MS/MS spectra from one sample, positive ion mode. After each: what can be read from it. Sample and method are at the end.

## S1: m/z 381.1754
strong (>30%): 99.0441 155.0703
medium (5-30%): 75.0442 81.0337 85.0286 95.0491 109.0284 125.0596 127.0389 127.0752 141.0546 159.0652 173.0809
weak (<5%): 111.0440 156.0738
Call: Ion formula C16H29O10+; adduct and structure open. Retention time: 5.3 min.
Peak formulas, by exact mass: 75.0442 C3H7O2+; 81.0337 C5H5O+; 85.0286 C4H5O2+; 95.0491 C6H7O+; 99.0441 C5H7O2+; 109.0284 C6H5O2+; 111.0440 C6H7O2+; 125.0596 C7H9O2+; 127.0389 C6H7O3+; 127.0752 C7H11O2+; 141.0546 C7H9O3+; 155.0703 C8H11O3+; 159.0652 C7H11O4+; 173.0809 C8H13O4+
Chance of each structure for C16H30O11 [M+H-H2O]+: COCC1OC(OC2C(COC)OC(O)C(OC)C2O)C(OC)C(O)C1O (0.30); COCC1OC(OC2C(COC)OC(O)C(O)C2OC)C(O)C(OC)C1O (0.12); not listed (0.58)

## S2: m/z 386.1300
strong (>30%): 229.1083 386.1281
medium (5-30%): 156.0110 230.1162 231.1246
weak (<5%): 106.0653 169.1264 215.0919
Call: Likely formula C18H19N5O3S ([M+H]+, ion C18H20N5O3S+). Retention time: 5.1 min.
Peak formulas, by exact mass: 106.0653 C7H8N+; 156.0110 C6H6NO2S+; 215.0919 C11H11N4O+; 229.1083 C12H13N4O+; 231.1246 C12H15N4O+; 386.1281 C18H20N5O3S+ (precursor)
Chance of each structure for C18H19N5O3S [M+H]+: Nc1ccc(S(=O)(=O)Nc2nc3ccccc3nc2N2CCOCC2)cc1 (0.11); not listed (0.89)

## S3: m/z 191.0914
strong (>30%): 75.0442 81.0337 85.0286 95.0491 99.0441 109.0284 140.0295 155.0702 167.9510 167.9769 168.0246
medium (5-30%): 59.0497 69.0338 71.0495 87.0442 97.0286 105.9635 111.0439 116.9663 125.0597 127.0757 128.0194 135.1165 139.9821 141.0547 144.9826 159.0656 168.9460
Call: Ion formula C8H15O5+; adduct and structure open. Retention time: 5.4 min.
Peak formulas, by exact mass: 59.0497 C3H7O+; 69.0338 C4H5O+; 71.0495 C4H7O+; 75.0442 C3H7O2+; 81.0337 C5H5O+; 85.0286 C4H5O2+; 87.0442 C4H7O2+; 95.0491 C6H7O+; 97.0286 C5H5O2+; 99.0441 C5H7O2+; 109.0284 C6H5O2+; 111.0439 C6H7O2+; 125.0597 C7H9O2+; 127.0757 C7H11O2+; 141.0547 C7H9O3+; 155.0702 C8H11O3+; 159.0656 C7H11O4+
Chance of each structure: COCC1OC(O)C(OC)C(O)C1O as [M+H-H2O]+ (0.06); 2,4-dimethoxy-6,8-dioxabicyclo[3.2.1]octan-3-ol, COC1C2COC(O2)C(OC)C1O as [M+H]+ (0.03); 3,6-di-O-methyl-glucose, COCC1OC(O)C(O)C(OC)C1O as [M+H-H2O]+ (0.03); not listed (0.88)

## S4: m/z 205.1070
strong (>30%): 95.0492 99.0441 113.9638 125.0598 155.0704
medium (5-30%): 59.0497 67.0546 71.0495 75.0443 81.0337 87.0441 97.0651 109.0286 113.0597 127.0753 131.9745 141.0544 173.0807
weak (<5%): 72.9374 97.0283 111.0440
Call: Ion formula C9H17O5+; adduct and structure open. Retention time: 5.4 min.
Peak formulas, by exact mass: 59.0497 C3H7O+; 67.0546 C5H7+; 71.0495 C4H7O+; 75.0443 C3H7O2+; 81.0337 C5H5O+; 87.0441 C4H7O2+; 95.0492 C6H7O+; 97.0283 C5H5O2+; 97.0651 C6H9O+; 99.0441 C5H7O2+; 109.0286 C6H5O2+; 111.0440 C6H7O2+; 113.0597 C6H9O2+; 125.0598 C7H9O2+; 127.0753 C7H11O2+; 141.0544 C7H9O3+; 155.0704 C8H11O3+; 173.0807 C8H13O4+

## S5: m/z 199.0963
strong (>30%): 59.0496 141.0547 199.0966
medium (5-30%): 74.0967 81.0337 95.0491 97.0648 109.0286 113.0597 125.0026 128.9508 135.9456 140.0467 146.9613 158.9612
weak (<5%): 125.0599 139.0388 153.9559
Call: Ion formula C10H15O4+; adduct and structure open. Retention time: 5.4 min.
Peak formulas, by exact mass: 59.0496 C3H7O+; 81.0337 C5H5O+; 95.0491 C6H7O+; 97.0648 C6H9O+; 109.0286 C6H5O2+; 113.0597 C6H9O2+; 125.0599 C7H9O2+; 139.0388 C7H7O3+; 140.0467 C7H8O3+•; 141.0547 C7H9O3+; 199.0966 C10H15O4+ (precursor)

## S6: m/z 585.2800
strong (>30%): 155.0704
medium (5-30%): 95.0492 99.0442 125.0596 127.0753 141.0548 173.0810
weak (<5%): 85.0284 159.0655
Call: No confident match or formula. Retention time: 5.4 min.

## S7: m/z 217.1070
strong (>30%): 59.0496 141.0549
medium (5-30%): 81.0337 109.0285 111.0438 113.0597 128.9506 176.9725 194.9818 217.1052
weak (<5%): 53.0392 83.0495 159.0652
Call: Ion formula C10H17O5+; adduct and structure open. Retention time: 5.1 min.
Peak formulas, by exact mass: 53.0392 C4H5+; 59.0496 C3H7O+; 81.0337 C5H5O+; 83.0495 C5H7O+; 109.0285 C6H5O2+; 111.0438 C6H7O2+; 113.0597 C6H9O2+; 141.0549 C7H9O3+; 159.0652 C7H11O4+; 217.1052 C10H17O5+ (precursor)

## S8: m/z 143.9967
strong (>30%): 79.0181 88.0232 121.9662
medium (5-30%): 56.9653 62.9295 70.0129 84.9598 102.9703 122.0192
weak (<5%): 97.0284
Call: Unassigned. Retention time: 5.3 min.

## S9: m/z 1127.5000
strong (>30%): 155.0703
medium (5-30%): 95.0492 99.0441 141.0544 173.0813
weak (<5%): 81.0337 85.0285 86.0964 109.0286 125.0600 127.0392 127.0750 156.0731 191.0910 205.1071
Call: No annotation. Retention time: 5.0 min.

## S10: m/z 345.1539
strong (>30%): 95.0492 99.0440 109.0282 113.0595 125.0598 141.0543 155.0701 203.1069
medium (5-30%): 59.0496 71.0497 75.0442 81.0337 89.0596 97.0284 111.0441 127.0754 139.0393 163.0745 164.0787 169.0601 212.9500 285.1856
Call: Ion formula C16H25O8+; adduct and structure open. Retention time: 5.3 min.
Peak formulas, by exact mass: 59.0496 C3H7O+; 71.0497 C4H7O+; 75.0442 C3H7O2+; 81.0337 C5H5O+; 89.0596 C4H9O2+; 95.0492 C6H7O+; 97.0284 C5H5O2+; 99.0440 C5H7O2+; 109.0282 C6H5O2+; 111.0441 C6H7O2+; 113.0595 C6H9O2+; 125.0598 C7H9O2+; 127.0754 C7H11O2+; 139.0393 C7H7O3+; 141.0543 C7H9O3+; 155.0701 C8H11O3+; 163.0745 C10H11O2+; 203.1069 C13H15O2+

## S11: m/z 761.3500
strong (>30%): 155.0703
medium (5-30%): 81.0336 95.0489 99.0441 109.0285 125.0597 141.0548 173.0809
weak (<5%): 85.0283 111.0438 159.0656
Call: No confident match or formula. Retention time: 5.4 min.

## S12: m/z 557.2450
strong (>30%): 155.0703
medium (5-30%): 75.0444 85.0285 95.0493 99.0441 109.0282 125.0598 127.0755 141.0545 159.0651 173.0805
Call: Ion formula C23H41O15+; adduct and structure open. Retention time: 5.0 min.
Peak formulas, by exact mass: 75.0444 C3H7O2+; 85.0285 C4H5O2+; 95.0493 C6H7O+; 99.0441 C5H7O2+; 109.0282 C6H5O2+; 125.0598 C7H9O2+; 127.0755 C7H11O2+; 141.0545 C7H9O3+; 155.0703 C8H11O3+; 159.0651 C7H11O4+; 173.0805 C8H13O4+

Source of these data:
Source: Homo sapiens
Mass spectrometer: Q Exactive
Time: 10:00 h
Material: saliva
Extract: 80% methanol
Data set: SEED - Saliva Dataset
Keywords: saliva, human, SEED
Repository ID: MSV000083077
